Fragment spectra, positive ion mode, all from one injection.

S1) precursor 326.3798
326.380 100 precursor
186.223 22 C12H28N+ loss of C10H20
187.227 3
184.206 2 C12H26N+ loss of C10H22
Interpretation: Didecyl-dimethylammonium, CCCCCCCCCC[N+](C)(C)CCCCCCCCCC or a close isomer (C22H48N, [M]+). Likely class: Organonitrogen compounds. Retention time: 452 s.
Ranked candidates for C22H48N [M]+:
- Didecyl-dimethylammonium, CCCCCCCCCC[N+](C)(C)CCCCCCCCCC, p=96%
- not listed, p=4%

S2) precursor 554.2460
554.247 100 precursor
536.237 20 C27H40NO6P2+ loss of H2O
537.241 6
518.227 6 C27H38NO5P2+ loss of 2 H2O
545.245 2
538.237 2
133.086 1
86.102 1
552.284 1
522.247 1
500.222 1
148.006 1
Interpretation: Formula only (level 4): C27H41NO7P2, [M+H]+. Retention time: 241 s.

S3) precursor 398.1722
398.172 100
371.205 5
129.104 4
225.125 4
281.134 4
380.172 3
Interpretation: Unassigned. Retention time: 218 s.

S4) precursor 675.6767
338.343 100 C22H44NO+
321.316 26 C22H41O+
339.346 25
303.306 14 C22H39+
322.320 6
135.118 5 C10H15+
149.134 5 C11H17+
97.103 5
111.118 5 C8H15+
128.108 4 C7H14NO+
114.093 4 C6H12NO+
142.124 4 C8H16NO+
Interpretation: The ion is C44H87N2O2+. Likely class: Fatty Acyls. Retention time: 555 s.

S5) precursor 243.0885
172.088 100 C10H10N3+ loss of C2HNO2
198.067 90 C11H8N3O+ loss of CH3NO
216.078 60 C11H10N3O2+ loss of HCN
243.089 40 precursor
170.072 28 C10H8N3+ loss of C2H3NO2
145.077 27 C9H9N2+ loss of C3H2N2O2
200.082 15 C11H10N3O+ loss of HNCO
130.067 11 C9H8N+ loss of C3H3N3O2
199.069 10
173.092 9
197.084 5 C11H9N4+ loss of CH2O2
103.055 5 C8H7+ loss of C4H4N4O2
217.079 5
190.098 5
157.069 4
Interpretation: [M+H]+, C12H10N4O2, Cc1cc2nc3[nH]c(=O)[nH]c(=O)c3nc2cc1C, lumichrome [level 2] A positional isomer or stereoisomer could give the same spectrum. Class: Organoheterocyclic compounds / Pteridines and derivatives. Retention time: 212 s.

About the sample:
Source: Mus musculus
Mass spectrometer: impact
Preparation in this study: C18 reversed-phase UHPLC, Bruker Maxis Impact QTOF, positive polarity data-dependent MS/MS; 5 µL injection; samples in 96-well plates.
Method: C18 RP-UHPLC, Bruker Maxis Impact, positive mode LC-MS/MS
